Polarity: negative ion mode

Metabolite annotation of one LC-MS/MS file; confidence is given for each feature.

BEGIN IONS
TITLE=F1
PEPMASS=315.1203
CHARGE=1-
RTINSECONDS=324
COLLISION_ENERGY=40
74.0239 4 C2H4NO2-
84.0439 4 C4H6NO-
87.0073 13 C3H3O3-
102.0548 37 C4H8NO2-
114.0925 4 C6H12NO-
124.0762 9 C7H10NO-
128.0340 72 C5H6NO3-
130.0862 51 C6H12NO2-
140.0585 10
141.0657 14 C6H9N2O2-
141.1018 5 C7H13N2O-
142.0859 20 C7H12NO2-
146.0449 21 C5H8NO4-
166.0847 5 C9H12NO2-
167.0805 3 C8H11N2O2-
168.0654 48 C8H10NO3-
183.1104 3
184.0968 6 C9H14NO3-
185.0912 6 C8H13N2O3-
186.0759 11 C8H12NO4-
199.1805 30
216.9878 10
271.1284 16 C12H19N2O5- (loss of CO2)
315.1177 100 C13H19N2O7- (precursor)
END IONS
Composition C13H19N2O7-; not identified further.

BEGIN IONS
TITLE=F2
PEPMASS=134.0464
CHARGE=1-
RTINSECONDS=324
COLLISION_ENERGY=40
92.0248 3 C4H2N3- (loss of CH2N2)
101.9317 2
107.0352 16 C4H3N4- (loss of HCN)
116.9197 13
134.0460 100 C5H4N5- (precursor)
END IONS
Composition C5H4N5-; not identified further.

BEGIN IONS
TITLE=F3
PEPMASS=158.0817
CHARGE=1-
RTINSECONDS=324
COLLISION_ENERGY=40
114.0552 3 C5H8NO2- (loss of C2H4O)
114.0911 21 C6H12NO- (loss of CO2)
116.0707 8 C5H10NO2- (loss of C2H2O)
128.1055 2
130.0870 4 C6H12NO2- (loss of CO)
158.0818 100 C7H12NO3- (precursor)
END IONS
Composition C7H12NO3-; not identified further. Class: Carboxylic acids and derivatives.

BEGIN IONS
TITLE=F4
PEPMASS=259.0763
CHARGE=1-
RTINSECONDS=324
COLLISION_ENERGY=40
82.0285 16 C4H4NO-
104.1213 7
128.0336 12 C5H6NO3-
130.0876 12 C6H12NO2-
143.8309 7
153.0683 8
167.0816 59 C8H11N2O2- (loss of C2H4O2S)
211.0719 10 C9H11N2O4- (loss of CH4S)
215.0853 22 C9H15N2O2S- (loss of CO2)
259.0749 100 C10H15N2O4S- (precursor)
END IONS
Composition C10H15N2O4S-; not identified further.

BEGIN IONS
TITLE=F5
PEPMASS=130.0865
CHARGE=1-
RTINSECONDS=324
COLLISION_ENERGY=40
84.0804 1 C5H10N- (loss of CH2O2)
86.0604 2 C4H8NO- (loss of C2H4O)
87.8620 1
88.0394 8 C3H6NO2- (loss of C3H6)
130.0861 100 C6H12NO2- (precursor)
END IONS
Composition C6H12NO2-; not identified further.

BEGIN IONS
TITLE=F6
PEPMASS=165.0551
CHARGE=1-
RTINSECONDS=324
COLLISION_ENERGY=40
72.9919 25 C2HO3- (loss of C7H8)
91.0534 3 C7H7- (loss of C2H2O3)
103.0533 4 C8H7- (loss of CH2O3)
119.0491 28 C8H7O- (loss of CH2O2)
121.0285 8
121.0645 3
147.0439 100 C9H7O2- (loss of H2O)
148.0459 10
165.0533 52 C9H9O3- (precursor)
END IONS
[M-H]- of 3-phenyllactic acid (C9H10O3); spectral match. O=C(O)C(O)Cc1ccccc1 Could also be Tropic acid (O=C(O)C(CO)c1ccccc1).

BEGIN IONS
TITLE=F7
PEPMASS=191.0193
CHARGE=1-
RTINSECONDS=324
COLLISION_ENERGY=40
57.0335 6 C3H5O-
79.9562 4
85.0284 26 C4H5O2-
87.0077 39 C3H3O3-
111.0076 100 C5H3O3- (loss of CH4O4)
129.0180 7 C5H5O4- (loss of CH2O3)
173.0085 3 C6H5O6- (loss of H2O)
191.0177 21 C6H7O7- (precursor)
END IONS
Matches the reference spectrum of Citric acid. Formula C6H8O7, ion [M-H]-, structure O=C(O)CC(O)(CC(=O)O)C(=O)O.

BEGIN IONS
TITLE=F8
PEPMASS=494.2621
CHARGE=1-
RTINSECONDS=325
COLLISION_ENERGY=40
113.0696 4
114.0542 4 C5H8NO2-
116.0704 49 C5H10NO2-
124.0396 7 C6H6NO2-
127.0504 7 C5H7N2O2-
128.0340 3 C5H6NO3-
153.0659 4 C7H9N2O2-
166.0623 8
167.0454 8 C7H7N2O3-
184.0719 12 C7H10N3O3-
185.1659 10 C10H21N2O-
209.1292 7 C11H17N2O2-
282.2192 18 C20H28N-
326.2099 12 C21H28NO2-
494.2616 100 C23H36N5O7- (precursor)
END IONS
Likely formula C23H37N5O7 ([M-H]-, ion C23H36N5O7-).

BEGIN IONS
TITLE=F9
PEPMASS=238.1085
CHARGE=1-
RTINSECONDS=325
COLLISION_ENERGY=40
66.0340 3
94.0287 100 C5H4NO-
124.0395 4
164.1068 25 C10H14NO- (loss of C2H2O3)
208.0975 3
END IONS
Likely formula C12H17NO4 ([M-H]-, ion C12H16NO4-).
Ranked candidates for C12H17NO4 [M-H]-: 1-(5-carboxypentyl)pyrraline, O=Cc1ccc(CO)n1CCCCCC(=O)O 17%; 2-[2-formyl-5-(hydroxymethyl)pyrrol-1-yl]hexanoic acid, CCCCC(C(=O)O)n1c(C=O)ccc1CO 6%; CC(C)CC(C(=O)O)n1c(C=O)ccc1CO (in silico) 5%; other 72%

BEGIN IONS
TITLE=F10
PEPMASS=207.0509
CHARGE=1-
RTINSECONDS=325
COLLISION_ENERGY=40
59.0125 22 C2H3O2-
73.0284 72 C3H5O2-
79.9559 21
80.9636 21
119.0486 13
133.0485 6 C5H9O4- (loss of C2H2O3)
135.0438 13
148.0509 9
161.0190 8
161.0448 100 C6H9O5- (loss of CH2O2)
163.0762 18
179.0339 10
END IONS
Composition C7H11O7-; not identified further.

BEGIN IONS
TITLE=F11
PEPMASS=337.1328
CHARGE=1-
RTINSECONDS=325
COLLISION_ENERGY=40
79.9566 3
96.9589 100 HO4S-
124.0385 3
153.9566 3
218.9277 4
257.1759 13
337.1304 82 C14H25O7S- (precursor)
END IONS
Likely formula C14H26O7S ([M-H]-, ion C14H25O7S-).

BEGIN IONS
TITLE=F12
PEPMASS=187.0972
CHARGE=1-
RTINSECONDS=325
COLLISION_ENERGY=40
79.9561 24
80.9640 5
97.0650 7 C6H9O- (loss of C3H6O3)
107.0490 100 C7H7O- (loss of C2H8O3)
123.0809 4
125.0238 3
125.0959 77 C8H13O- (loss of CH2O3)
125.1170 3
143.1172 2
187.0961 56 C9H15O4- (precursor)
END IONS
Likely formula C9H16O4 ([M-H]-, ion C9H15O4-).
Ranked candidates for C9H16O4 [M-H]-: Azelaic acid, O=C(O)CCCCCCCC(=O)O 37%; 3-ethylheptanedioic acid, CCC(CCCC(=O)O)CC(=O)O 12%; 3,4-dimethylheptanedioic acid, CC(CCC(=O)O)C(C)CC(=O)O 10%; other 41%

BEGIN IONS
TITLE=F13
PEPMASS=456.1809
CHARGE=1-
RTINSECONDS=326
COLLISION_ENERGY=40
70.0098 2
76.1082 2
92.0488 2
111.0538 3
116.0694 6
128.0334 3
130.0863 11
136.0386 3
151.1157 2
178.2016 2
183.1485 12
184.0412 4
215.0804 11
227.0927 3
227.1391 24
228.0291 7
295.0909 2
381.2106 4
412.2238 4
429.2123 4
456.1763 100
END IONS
No confident match or formula.

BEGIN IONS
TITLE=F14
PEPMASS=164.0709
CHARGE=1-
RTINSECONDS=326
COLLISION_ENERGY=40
72.0078 31 C2H2NO2- (loss of C7H8)
83.9894 7
91.0536 3
94.0288 4
103.0542 4 C8H7- (loss of CH3NO2)
119.1503 2
120.0442 4
147.0438 100 C9H7O2- (loss of NH3)
164.0703 79 C9H10NO2- (precursor)
END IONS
Composition C9H10NO2-; not identified further.

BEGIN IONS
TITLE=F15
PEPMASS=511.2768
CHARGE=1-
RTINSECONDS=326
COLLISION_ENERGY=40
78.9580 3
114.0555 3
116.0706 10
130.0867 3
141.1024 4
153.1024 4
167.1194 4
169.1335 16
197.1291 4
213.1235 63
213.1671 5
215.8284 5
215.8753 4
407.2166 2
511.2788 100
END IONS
Not annotated.

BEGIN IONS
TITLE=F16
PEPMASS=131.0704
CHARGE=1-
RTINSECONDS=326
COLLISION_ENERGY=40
69.0333 6 C4H5O- (loss of C2H6O2)
85.0280 3
85.0647 100 C5H9O- (loss of CH2O2)
85.9297 3
87.0438 6 C4H7O2- (loss of C2H4O)
113.9250 6
131.0700 93 C6H11O3- (precursor)
END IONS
Composition C6H11O3-; not identified further.

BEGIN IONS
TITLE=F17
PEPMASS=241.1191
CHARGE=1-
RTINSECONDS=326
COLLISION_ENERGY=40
59.0125 3 C2H3O2-
70.0290 3 C3H4NO-
82.0288 14 C4H4NO-
84.0436 3 C4H6NO-
88.0389 3 C3H6NO2-
112.0389 5 C5H6NO2-
130.0859 7 C6H12NO2-
141.1020 11 C7H13N2O-
168.0874 3
169.0966 4 C8H13N2O2- (loss of C3H4O2)
197.0649 3
197.1282 54 C10H17N2O2- (loss of CO2)
241.1178 100 C11H17N2O4- (precursor)
END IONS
Likely formula C11H18N2O4 ([M-H]-, ion C11H17N2O4-).
Ranked candidates for C11H18N2O4 [M-H]-: Pyroglutamylleucine, CC(C)CC(NC(=O)C1CCC(=O)N1)C(=O)O 41%; PyroglutamylIsoleucine, CCC(C)C(NC(=O)C1CCC(=O)N1)C(=O)O 28%; 2-[(5-oxopyrrolidine-2-carbonyl)amino]hexanoic acid, CCCCC(NC(=O)C1CCC(=O)N1)C(=O)O 5%; other 26%

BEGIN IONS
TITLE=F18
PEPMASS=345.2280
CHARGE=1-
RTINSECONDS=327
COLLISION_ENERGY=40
57.0333 2 C3H5O-
59.0124 4 C2H3O2-
71.0486 2 C4H7O-
73.0282 2 C3H5O2-
83.0489 2 C5H7O-
87.0443 2 C4H7O2-
88.0386 2
125.0956 2 C8H13O-
127.1122 3 C8H15O-
130.0859 2
155.1069 2 C9H15O2-
171.1010 13 C9H15O3-
201.1122 15 C10H17O4-
211.1326 2 C12H19O3-
229.1454 3
257.1745 2 C14H25O4- (loss of C4H8O2)
327.2182 3
345.2280 100 C18H33O6- (precursor)
END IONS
Likely formula C18H34O6 ([M-H]-, ion C18H33O6-).
